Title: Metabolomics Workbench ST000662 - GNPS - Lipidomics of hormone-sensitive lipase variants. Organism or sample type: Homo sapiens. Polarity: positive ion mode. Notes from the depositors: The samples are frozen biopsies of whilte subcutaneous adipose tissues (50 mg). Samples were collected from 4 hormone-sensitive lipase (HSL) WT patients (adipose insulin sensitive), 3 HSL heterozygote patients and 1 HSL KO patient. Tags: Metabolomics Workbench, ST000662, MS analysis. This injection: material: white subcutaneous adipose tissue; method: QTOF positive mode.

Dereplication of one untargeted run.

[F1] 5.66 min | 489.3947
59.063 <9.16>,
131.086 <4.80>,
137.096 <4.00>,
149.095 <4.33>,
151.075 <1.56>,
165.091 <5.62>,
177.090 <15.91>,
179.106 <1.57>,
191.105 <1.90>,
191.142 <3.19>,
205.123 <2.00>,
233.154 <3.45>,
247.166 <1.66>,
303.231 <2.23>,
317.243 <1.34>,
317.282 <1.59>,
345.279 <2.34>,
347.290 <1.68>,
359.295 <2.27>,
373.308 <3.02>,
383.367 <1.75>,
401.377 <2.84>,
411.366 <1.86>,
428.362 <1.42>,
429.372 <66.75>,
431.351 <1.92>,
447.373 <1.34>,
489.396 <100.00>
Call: Composition C31H53O4+; not identified further.
Assigned peaks: m/z 131.086 C10H11+; m/z 137.096 C9H13O+; m/z 149.095 C10H13O+; m/z 165.091 C10H13O2+; m/z 177.090 C11H13O2+; m/z 191.142 C13H19O+; m/z 233.154 C15H21O2+; m/z 373.308 C25H41O2+; m/z 401.377 C28H49O+ loss of C3H4O3; m/z 429.372 C29H49O2+ loss of C2H4O2; m/z 489.396 C31H53O4+ precursor

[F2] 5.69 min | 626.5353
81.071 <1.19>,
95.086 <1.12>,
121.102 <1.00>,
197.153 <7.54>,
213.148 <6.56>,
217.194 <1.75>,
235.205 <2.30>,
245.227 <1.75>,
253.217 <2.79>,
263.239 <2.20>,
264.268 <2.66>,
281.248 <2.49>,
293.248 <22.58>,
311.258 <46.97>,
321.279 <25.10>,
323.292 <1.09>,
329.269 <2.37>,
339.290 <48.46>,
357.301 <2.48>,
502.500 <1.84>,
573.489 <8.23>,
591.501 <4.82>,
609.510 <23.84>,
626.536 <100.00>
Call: Ion C37H72NO6+, likely [M+NH4]+ of C37H68O6; structure open.
Assigned peaks: m/z 197.153 C12H21O2+; m/z 213.148 C12H21O3+; m/z 235.205 C16H27O+; m/z 253.217 C16H29O2+; m/z 263.239 C18H31O+; m/z 264.268 C18H34N+; m/z 281.248 C18H33O2+; m/z 293.248 C19H33O2+; m/z 311.258 C19H35O3+; m/z 321.279 C21H37O2+; m/z 329.269 C19H37O4+; m/z 339.290 C21H39O3+; m/z 357.301 C21H41O4+; m/z 573.489 C37H65O4+ loss of 2 H2O + NH3; m/z 591.501 C37H67O5+ loss of H2O + NH3; m/z 609.510 C37H69O6+ loss of NH3; m/z 626.536 C37H72NO6+ precursor

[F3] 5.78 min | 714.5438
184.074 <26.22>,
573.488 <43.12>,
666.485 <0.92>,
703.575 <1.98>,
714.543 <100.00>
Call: ether phosphatidylcholine; PC O-32:3; C40H76NO7P; [M+H]+.
Assigned peaks: m/z 184.074 C5H15NO4P+; m/z 573.488 C37H65O4+; m/z 714.543 C40H77NO7P+ precursor

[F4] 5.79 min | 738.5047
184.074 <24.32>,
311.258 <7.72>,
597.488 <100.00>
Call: Composition C41H73NO8P+; not identified further. Likely class: Glycerophospholipids.
Assigned peaks: m/z 184.074 C5H15NO4P+; m/z 311.258 C19H35O3+; m/z 597.488 C39H65O4+

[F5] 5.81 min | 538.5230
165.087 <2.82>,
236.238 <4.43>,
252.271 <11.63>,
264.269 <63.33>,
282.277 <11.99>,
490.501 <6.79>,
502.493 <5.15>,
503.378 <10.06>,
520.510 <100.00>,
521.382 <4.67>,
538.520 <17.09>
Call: No confident match or formula.

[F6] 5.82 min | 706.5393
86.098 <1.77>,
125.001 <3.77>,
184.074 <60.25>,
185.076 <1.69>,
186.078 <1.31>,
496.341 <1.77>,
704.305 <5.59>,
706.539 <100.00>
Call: [M+H]+ of PC 30:0, C38H76NO8P (rule-based lipid annotation).
Assigned peaks: m/z 125.001 C2H6O4P+; m/z 184.074 C5H15NO4P+; m/z 706.539 C38H77NO8P+ precursor

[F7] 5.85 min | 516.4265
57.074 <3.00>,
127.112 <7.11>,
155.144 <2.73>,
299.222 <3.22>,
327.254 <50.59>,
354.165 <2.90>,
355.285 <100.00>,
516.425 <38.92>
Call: Ion C29H58NO6+, likely [M+NH4]+ of C29H54O6; structure open. Likely class: Glycerolipids.
Assigned peaks: m/z 127.112 C8H15O+; m/z 327.254 C19H35O4+; m/z 355.285 C21H39O4+; m/z 516.425 C29H58NO6+ precursor

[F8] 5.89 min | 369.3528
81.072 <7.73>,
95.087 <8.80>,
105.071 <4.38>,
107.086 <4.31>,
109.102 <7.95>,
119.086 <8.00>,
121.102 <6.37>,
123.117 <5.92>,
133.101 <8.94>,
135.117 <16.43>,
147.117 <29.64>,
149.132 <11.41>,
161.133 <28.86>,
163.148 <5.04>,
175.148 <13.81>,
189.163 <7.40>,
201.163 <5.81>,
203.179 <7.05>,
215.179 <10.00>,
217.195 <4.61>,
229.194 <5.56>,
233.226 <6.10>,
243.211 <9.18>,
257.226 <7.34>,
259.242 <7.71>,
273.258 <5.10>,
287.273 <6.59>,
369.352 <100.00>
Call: Composition C27H45+; not identified further. Likely class: Steroids and steroid derivatives.
Assigned peaks: m/z 95.087 C7H11+; m/z 105.071 C8H9+; m/z 107.086 C8H11+; m/z 109.102 C8H13+; m/z 119.086 C9H11+; m/z 121.102 C9H13+; m/z 123.117 C9H15+; m/z 133.101 C10H13+; m/z 135.117 C10H15+; m/z 147.117 C11H15+; m/z 149.132 C11H17+; m/z 161.133 C12H17+; m/z 163.148 C12H19+; m/z 175.148 C13H19+; m/z 189.163 C14H21+; m/z 201.163 C15H21+; m/z 203.179 C15H23+; m/z 215.179 C16H23+; m/z 217.195 C16H25+; m/z 229.194 C17H25+; m/z 233.226 C17H29+; m/z 243.211 C18H27+; m/z 257.226 C19H29+; m/z 259.242 C19H31+; m/z 273.258 C20H33+ loss of C7H12; m/z 287.273 C21H35+ loss of C6H10; m/z 369.352 C27H45+ precursor

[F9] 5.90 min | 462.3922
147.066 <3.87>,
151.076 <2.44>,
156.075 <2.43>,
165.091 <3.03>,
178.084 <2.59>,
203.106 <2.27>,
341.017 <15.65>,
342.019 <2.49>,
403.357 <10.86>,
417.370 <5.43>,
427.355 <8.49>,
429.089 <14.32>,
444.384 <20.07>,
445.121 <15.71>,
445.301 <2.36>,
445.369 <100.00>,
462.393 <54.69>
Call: Composition C29H52NO3+; not identified further.
Assigned peaks: m/z 403.357 C27H47O2+ loss of C2H5NO; m/z 427.355 C29H47O2+ loss of H2O + NH3; m/z 444.384 C29H50NO2+ loss of H2O; m/z 445.369 C29H49O3+ loss of NH3; m/z 462.393 C29H52NO3+ precursor

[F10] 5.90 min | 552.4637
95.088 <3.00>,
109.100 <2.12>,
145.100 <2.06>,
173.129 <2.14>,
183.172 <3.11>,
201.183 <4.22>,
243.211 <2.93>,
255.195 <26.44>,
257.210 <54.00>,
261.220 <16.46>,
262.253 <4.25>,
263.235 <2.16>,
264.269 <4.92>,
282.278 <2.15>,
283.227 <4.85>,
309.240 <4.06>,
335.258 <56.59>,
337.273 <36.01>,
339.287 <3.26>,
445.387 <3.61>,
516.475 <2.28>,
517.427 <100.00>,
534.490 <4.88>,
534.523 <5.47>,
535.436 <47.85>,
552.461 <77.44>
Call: Lipid: DG 30:3 (C33H58O5, [M+NH4]+).
Assigned peaks: m/z 255.195 C15H27O3+; m/z 257.210 C15H29O3+; m/z 261.220 C18H29O+; m/z 262.253 C18H32N+; m/z 264.269 C18H34N+; m/z 283.227 C17H31O3+; m/z 335.258 C21H35O3+; m/z 337.273 C21H37O3+; m/z 517.427 C33H57O4+ loss of H2O + NH3; m/z 535.436 C33H59O5+ loss of NH3; m/z 552.461 C33H62NO5+ precursor

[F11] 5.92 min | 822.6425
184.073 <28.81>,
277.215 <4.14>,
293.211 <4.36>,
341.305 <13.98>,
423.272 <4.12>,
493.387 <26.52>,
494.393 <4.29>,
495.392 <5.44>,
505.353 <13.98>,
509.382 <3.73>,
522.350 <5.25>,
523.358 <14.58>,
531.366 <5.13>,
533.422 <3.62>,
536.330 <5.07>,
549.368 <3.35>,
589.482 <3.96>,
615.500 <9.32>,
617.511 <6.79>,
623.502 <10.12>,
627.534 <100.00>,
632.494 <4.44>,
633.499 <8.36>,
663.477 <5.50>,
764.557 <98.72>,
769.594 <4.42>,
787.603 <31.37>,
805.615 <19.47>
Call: No confident match or formula.

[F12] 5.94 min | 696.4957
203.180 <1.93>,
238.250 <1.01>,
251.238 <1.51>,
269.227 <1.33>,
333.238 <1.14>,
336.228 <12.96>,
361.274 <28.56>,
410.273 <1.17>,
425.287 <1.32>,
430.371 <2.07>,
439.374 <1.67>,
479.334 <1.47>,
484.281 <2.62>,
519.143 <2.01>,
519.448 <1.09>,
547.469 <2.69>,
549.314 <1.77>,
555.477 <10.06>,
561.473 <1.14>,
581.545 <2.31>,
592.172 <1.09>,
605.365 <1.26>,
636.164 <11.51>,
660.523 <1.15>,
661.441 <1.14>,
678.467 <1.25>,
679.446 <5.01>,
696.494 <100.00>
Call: Composition C39H71NO7P+; not identified further. Likely class: Glycerophospholipids.
Assigned peaks: m/z 203.180 C15H23+; m/z 251.238 C17H31O+; m/z 269.227 C20H29+; m/z 336.228 C20H32O4+•; m/z 361.274 C23H37O3+; m/z 430.371 C28H48NO2+; m/z 484.281 C25H43NO6P+; m/z 547.469 C35H63O4+; m/z 555.477 C37H63O3+; m/z 696.494 C39H71NO7P+ precursor

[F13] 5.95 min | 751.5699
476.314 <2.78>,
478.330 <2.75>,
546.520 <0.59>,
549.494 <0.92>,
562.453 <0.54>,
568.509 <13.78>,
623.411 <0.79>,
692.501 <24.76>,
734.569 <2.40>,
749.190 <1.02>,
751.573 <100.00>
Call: Lipid SM 36:2;O2 (C41H81N2O6P, [M+Na]+); chains and positions are not fixed.
Assigned peaks: m/z 692.501 C38H72NNaO6P+ loss of C3H9N; m/z 751.573 C41H81N2NaO6P+ precursor

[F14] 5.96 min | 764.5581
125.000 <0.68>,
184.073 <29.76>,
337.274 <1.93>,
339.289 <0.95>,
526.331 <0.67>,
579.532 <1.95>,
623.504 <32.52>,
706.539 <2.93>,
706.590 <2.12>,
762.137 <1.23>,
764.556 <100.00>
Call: [M+H]+ of PC O-36:6, C44H78NO7P (rule-based lipid annotation). Possibly an in-source product of F11.
Assigned peaks: m/z 184.073 C5H15NO4P+; m/z 337.274 C21H37O3+; m/z 579.532 C37H71O4+; m/z 764.556 C44H79NO7P+ precursor

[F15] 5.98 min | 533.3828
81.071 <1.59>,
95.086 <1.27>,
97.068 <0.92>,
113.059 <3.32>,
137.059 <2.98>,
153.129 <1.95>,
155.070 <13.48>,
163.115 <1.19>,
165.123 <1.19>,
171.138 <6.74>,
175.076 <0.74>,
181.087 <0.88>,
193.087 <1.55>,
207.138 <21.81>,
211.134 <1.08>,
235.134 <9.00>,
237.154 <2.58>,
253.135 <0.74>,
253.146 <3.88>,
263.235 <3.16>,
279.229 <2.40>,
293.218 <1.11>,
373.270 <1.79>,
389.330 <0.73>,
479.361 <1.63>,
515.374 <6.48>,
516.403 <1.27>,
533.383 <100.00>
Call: Composition C32H53O6+; not identified further.
Assigned peaks: m/z 95.086 C7H11+; m/z 113.059 C6H9O2+; m/z 155.070 C8H11O3+; m/z 171.138 C10H19O2+; m/z 181.087 C10H13O3+; m/z 193.087 C11H13O3+; m/z 207.138 C13H19O2+; m/z 211.134 C12H19O3+; m/z 235.134 C14H19O3+; m/z 263.235 C18H31O+; m/z 515.374 C32H51O5+ loss of H2O; m/z 533.383 C32H53O6+ precursor

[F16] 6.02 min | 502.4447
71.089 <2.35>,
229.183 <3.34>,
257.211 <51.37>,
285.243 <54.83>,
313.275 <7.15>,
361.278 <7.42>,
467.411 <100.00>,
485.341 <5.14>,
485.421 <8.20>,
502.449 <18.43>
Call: diacylglycerol; DG 12:0_14:0; C29H56O5; [M+NH4]+.
Assigned peaks: m/z 257.211 C15H29O3+; m/z 285.243 C17H33O3+; m/z 313.275 C19H37O3+; m/z 467.411 C29H55O4+ loss of H2O + NH3; m/z 485.421 C29H57O5+ loss of NH3; m/z 502.449 C29H60NO5+ precursor

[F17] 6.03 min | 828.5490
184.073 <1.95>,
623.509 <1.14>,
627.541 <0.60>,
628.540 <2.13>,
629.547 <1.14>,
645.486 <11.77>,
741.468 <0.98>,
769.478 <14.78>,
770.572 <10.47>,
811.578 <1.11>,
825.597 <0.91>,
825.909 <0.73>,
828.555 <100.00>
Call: Ion C46H80NNaO8P+, likely [M+Na]+ of C46H80NO8P; structure open. Likely class: Glycerophospholipids.
Assigned peaks: m/z 769.478 C43H71NaO8P+ loss of C3H9N; m/z 828.555 C46H80NNaO8P+ precursor

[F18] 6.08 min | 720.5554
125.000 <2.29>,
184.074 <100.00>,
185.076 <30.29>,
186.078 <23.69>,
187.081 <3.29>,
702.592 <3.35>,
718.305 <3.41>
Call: phosphatidylcholine; PC 31:0; C39H78NO8P; [M+H]+.
Assigned peaks: m/z 184.074 C5H15NO4P+

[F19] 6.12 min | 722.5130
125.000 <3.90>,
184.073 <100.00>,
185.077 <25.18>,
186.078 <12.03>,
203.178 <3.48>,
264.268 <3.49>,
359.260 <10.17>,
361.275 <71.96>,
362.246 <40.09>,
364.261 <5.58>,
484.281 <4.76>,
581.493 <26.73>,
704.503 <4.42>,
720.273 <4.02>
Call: Composition C41H73NO7P+; not identified further. Likely class: Glycerophospholipids.
Assigned peaks: m/z 184.073 C5H15NO4P+; m/z 359.260 C23H35O3+; m/z 361.275 C23H37O3+; m/z 362.246 C18H37NO4P+; m/z 364.261 C18H39NO4P+; m/z 484.281 C25H43NO6P+; m/z 581.493 C39H65O3+; m/z 704.503 C41H71NO6P+ loss of H2O

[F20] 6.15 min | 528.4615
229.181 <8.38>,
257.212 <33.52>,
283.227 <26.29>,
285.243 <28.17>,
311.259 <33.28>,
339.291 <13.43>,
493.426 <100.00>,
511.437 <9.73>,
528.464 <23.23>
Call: diacylglycerol; DG 28:1; C31H58O5; [M+NH4]+.
Assigned peaks: m/z 229.181 C13H25O3+; m/z 257.212 C15H29O3+; m/z 283.227 C17H31O3+; m/z 285.243 C17H33O3+; m/z 311.259 C19H35O3+; m/z 339.291 C21H39O3+; m/z 493.426 C31H57O4+ loss of H2O + NH3; m/z 511.437 C31H59O5+ loss of NH3; m/z 528.464 C31H62NO5+ precursor

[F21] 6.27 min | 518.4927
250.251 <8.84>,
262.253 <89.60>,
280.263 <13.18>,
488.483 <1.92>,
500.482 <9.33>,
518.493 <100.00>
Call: Composition C34H64NO2+; not identified further.
Assigned peaks: m/z 262.253 C18H32N+; m/z 280.263 C18H34NO+; m/z 500.482 C34H62NO+ loss of H2O; m/z 518.493 C34H64NO2+ precursor

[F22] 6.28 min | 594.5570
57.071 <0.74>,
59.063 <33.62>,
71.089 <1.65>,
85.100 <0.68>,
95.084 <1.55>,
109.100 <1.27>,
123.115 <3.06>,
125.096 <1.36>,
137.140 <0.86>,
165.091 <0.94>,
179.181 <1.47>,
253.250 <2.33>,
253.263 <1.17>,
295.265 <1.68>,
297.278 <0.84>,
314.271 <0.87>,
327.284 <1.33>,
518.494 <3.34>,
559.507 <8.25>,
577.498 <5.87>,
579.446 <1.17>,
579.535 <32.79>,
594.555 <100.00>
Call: No confident match or formula.
